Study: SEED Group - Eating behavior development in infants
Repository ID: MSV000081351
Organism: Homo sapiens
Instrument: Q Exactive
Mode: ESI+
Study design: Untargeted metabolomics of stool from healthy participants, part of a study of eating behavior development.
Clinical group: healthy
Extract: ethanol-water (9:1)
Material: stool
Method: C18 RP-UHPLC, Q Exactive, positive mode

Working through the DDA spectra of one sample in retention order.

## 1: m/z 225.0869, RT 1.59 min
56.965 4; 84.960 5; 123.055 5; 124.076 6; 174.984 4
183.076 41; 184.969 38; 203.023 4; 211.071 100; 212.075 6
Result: Ion C10H13N2O4+, likely [M+H]+ of C10H12N2O4; structure open.
Assigned peaks: 123.055 = C6H7N2O+; 124.076 = C7H10NO+; 183.076 = C8H11N2O3+; 211.071 = C9H11N2O4+

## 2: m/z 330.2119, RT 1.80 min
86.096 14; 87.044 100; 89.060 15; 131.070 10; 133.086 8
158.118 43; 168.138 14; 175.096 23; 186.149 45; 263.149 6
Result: The ion is C13H32NO8+. Another ion of the same compound would help confirm this.
Assigned peaks: 86.096 = C5H12N+; 87.044 = C4H7O2+; 89.060 = C4H9O2+; 131.070 = C6H11O3+; 158.118 = C8H16NO2+; 168.138 = C10H18NO+; 175.096 = C8H15O4+; 186.149 = C10H20NO2+; 263.149 = C12H23O6+

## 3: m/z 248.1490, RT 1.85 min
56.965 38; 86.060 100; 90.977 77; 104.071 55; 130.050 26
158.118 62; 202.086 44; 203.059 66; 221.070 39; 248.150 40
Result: The ion is C11H22NO5+.
Assigned peaks: 86.060 = C4H8NO+; 104.071 = C4H10NO2+; 130.050 = C5H8NO3+; 158.118 = C8H16NO2+; 248.150 = C11H22NO5+ precursor

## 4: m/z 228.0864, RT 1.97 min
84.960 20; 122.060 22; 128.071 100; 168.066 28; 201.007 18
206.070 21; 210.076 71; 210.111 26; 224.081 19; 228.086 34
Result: The ion is C10H14NO5+.
Assigned peaks: 122.060 = C7H8NO+; 128.071 = C6H10NO2+; 168.066 = C8H10NO3+; 210.076 = C10H12NO4+; 228.086 = C10H14NO5+ precursor

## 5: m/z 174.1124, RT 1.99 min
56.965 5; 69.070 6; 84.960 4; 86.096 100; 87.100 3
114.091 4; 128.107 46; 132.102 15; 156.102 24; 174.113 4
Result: Formula C8H15NO3, ion [M+H]+. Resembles N-acetyl-l-leucine (N(C(C)=O)C(CC(C)C)C(=O)O) but not peak for peak; possibly an isomer. Could also be N-Acetyl-D-allo-isoleucine (CCC(C)C(N=C(C)O)C(=O)O).
Assigned peaks: 86.096 = C5H12N+; 128.107 = C7H14NO+; 132.102 = C6H14NO2+; 156.102 = C8H14NO2+; 174.113 = C8H16NO3+ precursor

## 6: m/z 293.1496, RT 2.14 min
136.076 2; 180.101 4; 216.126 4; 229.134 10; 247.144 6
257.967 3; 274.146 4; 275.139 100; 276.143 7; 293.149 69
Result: Ion C15H21N2O4+, likely [M+H]+ of C15H20N2O4; structure open.
Assigned peaks: 229.134 = C14H17N2O+; 247.144 = C14H19N2O2+; 275.139 = C15H19N2O3+; 293.149 = C15H21N2O4+ precursor

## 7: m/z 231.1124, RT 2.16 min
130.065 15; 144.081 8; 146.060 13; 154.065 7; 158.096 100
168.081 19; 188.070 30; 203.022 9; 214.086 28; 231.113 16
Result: Tetrahydroharman-3-carboxylic acid, C13H14N2O2, [M+H]+, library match (level 2). SMILES c12ccccc1[nH]c1c2CC(C(=O)O)NC1C. Class: Alkaloids and derivatives > Harmala alkaloids.
Assigned peaks: 130.065 = C9H8N+ indolylmethyl (quinolinium); 144.081 = C10H10N+; 146.060 = C9H8NO+; 154.065 = C11H8N+; 158.096 = C11H12N+; 168.081 = C12H10N+; 188.070 = C11H10NO2+; 214.086 = C13H12NO2+; 231.113 = C13H15N2O2+ precursor

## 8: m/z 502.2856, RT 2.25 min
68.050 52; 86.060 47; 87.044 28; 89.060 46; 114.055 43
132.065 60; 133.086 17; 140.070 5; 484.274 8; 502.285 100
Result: Ion C21H44NO12+, likely [M+H]+ of C21H43NO12; structure open.
Assigned peaks: 68.050 = C4H6N+; 86.060 = C4H8NO+; 87.044 = C4H7O2+; 89.060 = C4H9O2+; 114.055 = C5H8NO2+; 132.065 = C5H10NO3+; 140.070 = C7H10NO2+; 484.274 = C21H42NO11+; 502.285 = C21H44NO12+ precursor

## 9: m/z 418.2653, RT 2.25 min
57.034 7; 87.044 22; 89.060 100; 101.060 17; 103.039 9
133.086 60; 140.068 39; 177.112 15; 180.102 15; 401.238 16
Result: Ion C17H40NO10+, likely [M+NH4]+ of C17H36O10; structure open.
Assigned peaks: 57.034 = C3H5O+; 87.044 = C4H7O2+; 89.060 = C4H9O2+; 101.060 = C5H9O2+; 103.039 = C4H7O3+; 177.112 = C8H17O4+; 180.102 = C10H14NO2+; 401.238 = C17H37O10+

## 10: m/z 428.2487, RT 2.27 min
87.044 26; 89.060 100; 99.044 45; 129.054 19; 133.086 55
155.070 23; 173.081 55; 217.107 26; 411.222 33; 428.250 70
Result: Ion C18H38NO10+, likely [M+NH4]+ of C18H34O10; structure open.
Assigned peaks: 87.044 = C4H7O2+; 89.060 = C4H9O2+; 99.044 = C5H7O2+; 129.054 = C6H9O3+; 155.070 = C8H11O3+; 173.081 = C8H13O4+; 217.107 = C10H17O5+; 411.222 = C18H35O10+; 428.250 = C18H38NO10+ precursor

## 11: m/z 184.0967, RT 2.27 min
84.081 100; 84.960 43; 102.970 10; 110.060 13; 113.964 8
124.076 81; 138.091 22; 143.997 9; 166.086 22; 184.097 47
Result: The ion is C9H14NO3+.
Assigned peaks: 84.081 = C5H10N+; 110.060 = C6H8NO+; 124.076 = C7H10NO+; 138.091 = C8H12NO+; 166.086 = C9H12NO2+; 184.097 = C9H14NO3+ precursor

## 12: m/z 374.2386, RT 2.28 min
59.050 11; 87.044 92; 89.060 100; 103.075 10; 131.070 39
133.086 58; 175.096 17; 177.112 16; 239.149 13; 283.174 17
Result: Ion C15H36NO9+, likely [M+NH4]+ of C15H32O9; structure open. Likely class: Organooxygen compounds.
Assigned peaks: 59.050 = C3H7O+; 87.044 = C4H7O2+; 89.060 = C4H9O2+; 103.075 = C5H11O2+; 131.070 = C6H11O3+; 175.096 = C8H15O4+; 177.112 = C8H17O4+; 239.149 = C10H23O6+; 283.174 = C12H27O7+
Candidates for C15H32O9 [M+NH4]+, with the chance of each: OCCOCCOCCOCCOCCOCCOCC(O)CO 0.16; not listed 0.84

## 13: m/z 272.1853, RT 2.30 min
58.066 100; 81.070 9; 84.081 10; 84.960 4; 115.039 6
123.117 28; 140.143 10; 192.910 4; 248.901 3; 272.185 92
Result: Ion C14H26NO4+, likely [M+H]+ of C14H25NO4; structure open. Likely class: Fatty Acyls.
Assigned peaks: 58.066 = C3H8N+; 81.070 = C6H9+; 84.081 = C5H10N+; 115.039 = C5H7O3+; 123.117 = C9H15+; 140.143 = C9H18N+; 272.185 = C14H26NO4+ precursor
Candidates for C14H25NO4 [M+H]+, with the chance of each: COC(=O)CCC(=O)OC1CC(C)(C)NC(C)(C)C1 0.25; CC1(C)CC(OC(=O)CCCC(=O)O)CC(C)(C)N1 0.23; CC(CC(=O)OC1CC(C)(C)NC(C)(C)C1)C(=O)O 0.04; not listed 0.48

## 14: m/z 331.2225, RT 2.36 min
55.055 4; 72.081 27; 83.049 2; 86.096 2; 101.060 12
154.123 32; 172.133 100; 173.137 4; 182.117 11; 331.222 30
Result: Ion C16H31N2O5+, likely [M+H]+ of C16H30N2O5; structure open. Likely class: Carboxylic acids and derivatives.
Assigned peaks: 55.055 = C4H7+; 72.081 = C4H10N+; 101.060 = C5H9O2+; 154.123 = C9H16NO+; 172.133 = C9H18NO2+; 182.117 = C10H16NO2+; 331.222 = C16H31N2O5+ precursor

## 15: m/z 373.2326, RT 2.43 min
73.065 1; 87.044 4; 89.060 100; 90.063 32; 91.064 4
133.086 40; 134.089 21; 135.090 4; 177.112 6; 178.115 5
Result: Unknown.

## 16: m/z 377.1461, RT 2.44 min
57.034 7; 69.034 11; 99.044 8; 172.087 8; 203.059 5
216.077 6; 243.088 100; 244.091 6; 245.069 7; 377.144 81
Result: [M+H]+, C17H20N4O6, Cc1cc2nc3c(O)nc(=O)nc-3n(CC(O)C(O)C(O)CO)c2cc1C, Riboflavin [level 2]. Class: Pteridines and derivatives.
Assigned peaks: 69.034 = C4H5O+; 99.044 = C5H7O2+; 172.087 = C10H10N3+; 216.077 = C11H10N3O2+; 377.144 = C17H21N4O6+ precursor

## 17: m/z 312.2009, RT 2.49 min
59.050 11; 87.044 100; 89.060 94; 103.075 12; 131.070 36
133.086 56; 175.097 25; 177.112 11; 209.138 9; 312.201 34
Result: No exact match. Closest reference: Hexaethylene glycol, OCCOCCOCCOCCOCCOCCO ([M+H]+ 283.1751), shifted by +29.0265 (+CH3N). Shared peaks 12, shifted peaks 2. So [M+H]+ of C13H29NO7. Treat the relationship as a lead only.
Assigned peaks: 59.050 = C3H7O+; 87.044 = C4H7O2+; 89.060 = C4H9O2+; 103.075 = C5H11O2+; 131.070 = C6H11O3+; 177.112 = C8H17O4+; 312.201 = C13H30NO7+ precursor

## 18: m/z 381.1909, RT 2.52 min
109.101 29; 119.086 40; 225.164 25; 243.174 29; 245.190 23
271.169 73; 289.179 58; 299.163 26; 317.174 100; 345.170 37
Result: Ion C20H29O7+, likely [M+H]+ of C20H28O7; structure open.
Assigned peaks: 109.101 = C8H13+; 119.086 = C9H11+; 225.164 = C17H21+; 243.174 = C17H23O+; 245.190 = C17H25O+; 271.169 = C18H23O2+; 289.179 = C18H25O3+; 299.163 = C19H23O3+; 317.174 = C19H25O4+; 345.170 = C20H25O5+

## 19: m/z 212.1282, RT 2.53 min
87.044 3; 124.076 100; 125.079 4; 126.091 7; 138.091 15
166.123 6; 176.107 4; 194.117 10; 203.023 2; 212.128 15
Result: The ion is C11H18NO3+.
Assigned peaks: 124.076 = C7H10NO+; 126.091 = C7H12NO+; 138.091 = C8H12NO+; 166.123 = C10H16NO+; 176.107 = C11H14NO+; 194.117 = C11H16NO2+; 212.128 = C11H18NO3+ precursor

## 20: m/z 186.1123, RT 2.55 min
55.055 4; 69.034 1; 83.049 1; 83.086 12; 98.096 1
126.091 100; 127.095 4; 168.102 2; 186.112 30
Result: The ion is C9H16NO3+.
Assigned peaks: 55.055 = C4H7+; 83.086 = C6H11+; 126.091 = C7H12NO+; 186.112 = C9H16NO3+ precursor
